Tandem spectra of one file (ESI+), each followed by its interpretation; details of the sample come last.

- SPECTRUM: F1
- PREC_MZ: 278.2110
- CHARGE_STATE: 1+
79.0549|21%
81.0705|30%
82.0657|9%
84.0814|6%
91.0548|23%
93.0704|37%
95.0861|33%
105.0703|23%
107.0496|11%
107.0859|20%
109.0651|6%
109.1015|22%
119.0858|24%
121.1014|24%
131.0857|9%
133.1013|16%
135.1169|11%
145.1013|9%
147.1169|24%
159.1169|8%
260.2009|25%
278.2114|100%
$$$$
Composition C17H28NO2+; not identified further. (p = 0.99). Eluted at 7.7 min.
Peak formulas, by exact mass: m/z 278.2114 precursor; m/z 260.2009 C17H26NO+; m/z 159.1169 C12H15+; m/z 147.1169 C11H15+; m/z 145.1013 C11H13+; m/z 135.1169 C10H15+; m/z 133.1013 C10H13+; m/z 131.0857 C10H11+; m/z 121.1014 C9H13+; m/z 119.0858 C9H11+; m/z 109.1015 C8H13+; m/z 109.0651 C7H9O+; m/z 107.0859 C8H11+; m/z 107.0496 C7H7O+; m/z 105.0703 C8H9+; m/z 95.0861 C7H11+; m/z 93.0704 C7H9+; m/z 91.0548 C7H7+; m/z 84.0814 C5H10N+; m/z 82.0657 C5H8N+; m/z 81.0705 C6H9+; m/z 79.0549 C6H7+

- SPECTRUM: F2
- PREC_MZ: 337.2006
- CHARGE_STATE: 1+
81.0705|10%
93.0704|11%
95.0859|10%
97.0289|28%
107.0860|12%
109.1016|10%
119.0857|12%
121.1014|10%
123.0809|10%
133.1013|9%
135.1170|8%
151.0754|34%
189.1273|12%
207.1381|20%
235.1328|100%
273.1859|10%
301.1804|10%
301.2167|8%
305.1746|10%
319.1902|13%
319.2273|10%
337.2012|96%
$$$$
Composition C19H29O5+; not identified further. (p = 1.00). Eluted at 7.7 min.
Peak formulas, by exact mass: m/z 337.2012 precursor; m/z 319.1902 C19H27O4+; m/z 305.1746 C18H25O4+; m/z 301.1804 C19H25O3+; m/z 273.1859 C18H25O2+; m/z 235.1328 C14H19O3+; m/z 207.1381 C13H19O2+; m/z 189.1273 C13H17O+; m/z 151.0754 C9H11O2+; m/z 135.1170 C10H15+; m/z 133.1013 C10H13+; m/z 123.0809 C8H11O+; m/z 121.1014 C9H13+; m/z 119.0857 C9H11+; m/z 109.1016 C8H13+; m/z 107.0860 C8H11+; m/z 97.0289 C5H5O2+; m/z 95.0859 C7H11+; m/z 93.0704 C7H9+; m/z 81.0705 C6H9+

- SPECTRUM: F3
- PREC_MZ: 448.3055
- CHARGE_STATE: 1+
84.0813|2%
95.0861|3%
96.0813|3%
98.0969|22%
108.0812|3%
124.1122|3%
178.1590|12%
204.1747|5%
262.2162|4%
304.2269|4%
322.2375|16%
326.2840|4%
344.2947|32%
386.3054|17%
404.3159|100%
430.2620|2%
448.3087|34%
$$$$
Composition C26H42NO5+; not identified further. (p = 0.99). Eluted at 7.7 min.
Peak formulas, by exact mass: m/z 448.3087 precursor; m/z 404.3159 C25H42NO3+; m/z 386.3054 C25H40NO2+; m/z 344.2947 C23H38NO+; m/z 322.2375 C19H32NO3+; m/z 204.1747 C14H22N+; m/z 178.1590 C12H20N+; m/z 98.0969 C6H12N+

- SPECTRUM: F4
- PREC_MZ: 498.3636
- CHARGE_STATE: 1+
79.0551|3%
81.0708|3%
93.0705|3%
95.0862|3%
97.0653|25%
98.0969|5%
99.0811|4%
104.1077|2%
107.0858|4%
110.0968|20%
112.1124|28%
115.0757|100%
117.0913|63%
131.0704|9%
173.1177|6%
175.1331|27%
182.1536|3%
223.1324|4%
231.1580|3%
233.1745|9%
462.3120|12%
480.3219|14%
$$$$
Composition C24H52NO9+; not identified further. (p = 0.97). Eluted at 7.9 min.
Peak formulas, by exact mass: m/z 233.1745 C12H25O4+; m/z 175.1331 C9H19O3+; m/z 173.1177 C9H17O3+; m/z 131.0704 C6H11O3+; m/z 117.0913 C6H13O2+; m/z 115.0757 C6H11O2+; m/z 99.0811 C6H11O+; m/z 97.0653 C6H9O+

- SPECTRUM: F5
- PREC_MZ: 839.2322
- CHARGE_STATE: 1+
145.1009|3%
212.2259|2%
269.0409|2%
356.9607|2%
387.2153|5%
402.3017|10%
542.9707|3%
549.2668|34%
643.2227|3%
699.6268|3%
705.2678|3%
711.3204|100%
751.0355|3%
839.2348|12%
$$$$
No annotation. Eluted at 8.0 min.

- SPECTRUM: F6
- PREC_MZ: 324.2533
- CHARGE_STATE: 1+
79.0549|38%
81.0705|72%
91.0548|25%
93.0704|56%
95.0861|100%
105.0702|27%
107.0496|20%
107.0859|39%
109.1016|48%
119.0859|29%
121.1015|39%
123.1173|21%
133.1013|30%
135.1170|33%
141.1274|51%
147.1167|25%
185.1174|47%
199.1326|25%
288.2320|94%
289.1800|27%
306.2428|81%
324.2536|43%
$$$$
Composition C19H34NO3+; not identified further. (p = 0.99). Eluted at 8.1 min.
Peak formulas, by exact mass: m/z 324.2536 precursor; m/z 306.2428 C19H32NO2+; m/z 288.2320 C19H30NO+; m/z 199.1326 C11H19O3+; m/z 185.1174 C10H17O3+; m/z 147.1167 C11H15+; m/z 141.1274 C9H17O+; m/z 135.1170 C10H15+; m/z 133.1013 C10H13+; m/z 123.1173 C9H15+; m/z 121.1015 C9H13+; m/z 119.0859 C9H11+; m/z 109.1016 C8H13+; m/z 107.0859 C8H11+; m/z 107.0496 C7H7O+; m/z 105.0702 C8H9+; m/z 95.0861 C7H11+; m/z 93.0704 C7H9+; m/z 91.0548 C7H7+; m/z 81.0705 C6H9+; m/z 79.0549 C6H7+

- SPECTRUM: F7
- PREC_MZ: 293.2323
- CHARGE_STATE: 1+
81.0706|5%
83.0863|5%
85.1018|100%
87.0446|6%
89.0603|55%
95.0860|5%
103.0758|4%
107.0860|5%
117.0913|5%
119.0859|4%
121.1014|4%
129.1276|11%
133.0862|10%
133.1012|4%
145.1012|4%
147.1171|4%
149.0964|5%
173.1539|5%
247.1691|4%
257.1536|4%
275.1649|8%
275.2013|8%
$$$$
Likely formula C15H32O5 ([M+H]+, ion C15H33O5+). Likely class: Organooxygen compounds. (p = 0.99). Eluted at 8.2 min.
Peak formulas, by exact mass: m/z 173.1539 C10H21O2+; m/z 149.0964 C10H13O+; m/z 147.1171 C11H15+; m/z 133.1012 C10H13+; m/z 133.0862 C6H13O3+; m/z 129.1276 C8H17O+; m/z 119.0859 C9H11+; m/z 117.0913 C6H13O2+; m/z 107.0860 C8H11+; m/z 103.0758 C5H11O2+; m/z 95.0860 C7H11+; m/z 89.0603 C4H9O2+; m/z 87.0446 C4H7O2+; m/z 85.1018 C6H13+; m/z 83.0863 C6H11+; m/z 81.0706 C6H9+

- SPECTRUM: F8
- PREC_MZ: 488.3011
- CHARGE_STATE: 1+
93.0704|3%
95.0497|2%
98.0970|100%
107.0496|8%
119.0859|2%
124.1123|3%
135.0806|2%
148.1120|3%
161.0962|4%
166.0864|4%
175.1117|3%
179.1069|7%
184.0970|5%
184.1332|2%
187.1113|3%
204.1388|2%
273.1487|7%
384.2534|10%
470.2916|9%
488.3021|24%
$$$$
Composition C28H42NO6+; not identified further. (p = 0.96). Eluted at 8.2 min.
Peak formulas, by exact mass: m/z 488.3021 precursor; m/z 470.2916 C28H40NO5+; m/z 384.2534 C24H34NO3+; m/z 273.1487 C17H21O3+; m/z 184.0970 C9H14NO3+; m/z 179.1069 C11H15O2+; m/z 166.0864 C9H12NO2+; m/z 107.0496 C7H7O+; m/z 98.0970 C6H12N+

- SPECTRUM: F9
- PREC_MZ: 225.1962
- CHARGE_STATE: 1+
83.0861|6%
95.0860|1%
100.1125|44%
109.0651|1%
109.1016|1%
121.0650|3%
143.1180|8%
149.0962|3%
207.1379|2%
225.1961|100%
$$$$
C13H24N2O, seen as [M+H]+; assigned to Dicyclohexylurea, O=C(NC1CCCCC1)NC1CCCCC1. Likely class: Organic carbonic acids and derivatives. (p = 0.95). Eluted at 8.3 min.
Peak formulas, by exact mass: m/z 225.1961 precursor; m/z 143.1180 C7H15N2O+; m/z 121.0650 C8H9O+; m/z 100.1125 C6H14N+; m/z 83.0861 C6H11+
Candidates for C13H24N2O [M+H]+, with the chance of each: Dicyclohexylurea, O=C(NC1CCCCC1)NC1CCCCC1, p=0.95; none of these, p=0.05

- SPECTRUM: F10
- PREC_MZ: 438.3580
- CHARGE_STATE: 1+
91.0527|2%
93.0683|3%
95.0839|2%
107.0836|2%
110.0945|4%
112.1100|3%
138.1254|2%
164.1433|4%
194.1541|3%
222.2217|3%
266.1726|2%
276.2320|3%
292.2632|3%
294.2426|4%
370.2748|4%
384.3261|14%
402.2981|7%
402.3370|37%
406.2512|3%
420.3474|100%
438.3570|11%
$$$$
Likely formula C26H47NO4 ([M+H]+, ion C26H48NO4+). (p = 0.98). Eluted at 8.3 min.
Peak formulas, by exact mass: m/z 438.3570 precursor; m/z 420.3474 C26H46NO3+; m/z 402.3370 C26H44NO2+; m/z 384.3261 C26H42NO+; m/z 294.2426 C18H32NO2+
Candidates for C26H47NO4 [M+H]+, with the chance of each: CCCCCC(O)C=CC=C(CCCO)CCCCC1NC(C)CCCC1CC(=O)O (in silico), p=0.10; CCCCCC(O)C=CC=C(CCCCC1NC(C)CCCC1CC=O)CC(O)CO (in silico), p=0.03; none of these, p=0.87

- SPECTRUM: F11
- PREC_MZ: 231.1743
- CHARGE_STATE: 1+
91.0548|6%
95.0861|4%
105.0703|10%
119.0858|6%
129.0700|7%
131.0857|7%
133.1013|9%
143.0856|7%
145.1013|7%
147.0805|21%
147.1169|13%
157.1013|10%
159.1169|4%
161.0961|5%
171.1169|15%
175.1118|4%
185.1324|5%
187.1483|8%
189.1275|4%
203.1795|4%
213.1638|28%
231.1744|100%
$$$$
Composition C16H23O+; not identified further. (p = 1.00). Eluted at 8.4 min.
Peak formulas, by exact mass: m/z 231.1744 precursor; m/z 213.1638 C16H21+; m/z 203.1795 C15H23+; m/z 189.1275 C13H17O+; m/z 187.1483 C14H19+; m/z 185.1324 C14H17+; m/z 175.1118 C12H15O+; m/z 171.1169 C13H15+; m/z 161.0961 C11H13O+; m/z 159.1169 C12H15+; m/z 157.1013 C12H13+; m/z 147.1169 C11H15+; m/z 147.0805 C10H11O+; m/z 145.1013 C11H13+; m/z 143.0856 C11H11+; m/z 133.1013 C10H13+; m/z 131.0857 C10H11+; m/z 129.0700 C10H9+; m/z 119.0858 C9H11+; m/z 105.0703 C8H9+; m/z 95.0861 C7H11+; m/z 91.0548 C7H7+

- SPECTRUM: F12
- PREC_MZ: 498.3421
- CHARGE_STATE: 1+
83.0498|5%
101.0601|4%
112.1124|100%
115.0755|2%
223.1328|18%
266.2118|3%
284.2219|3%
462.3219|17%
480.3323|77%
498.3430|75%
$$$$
Likely formula C27H47NO7 ([M+H]+, ion C27H48NO7+). Likely class: Steroids and steroid derivatives. (p = 0.75). Eluted at 8.4 min.
Peak formulas, by exact mass: m/z 498.3430 precursor; m/z 480.3323 C27H46NO6+; m/z 462.3219 C27H44NO5+; m/z 223.1328 C13H19O3+; m/z 112.1124 C7H14N+; m/z 101.0601 C5H9O2+; m/z 83.0498 C5H7O+

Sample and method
Source given for the study: environmental samples
MS platform: Q Exactive
Preparation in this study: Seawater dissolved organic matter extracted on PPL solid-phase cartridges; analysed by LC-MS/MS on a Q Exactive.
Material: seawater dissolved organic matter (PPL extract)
Setting: coastal survey (SMART)
Extract: PPL solid phase extraction
Title: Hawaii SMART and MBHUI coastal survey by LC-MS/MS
Keywords: DOM, Hawaii, Non-targeted LC-MS/MS
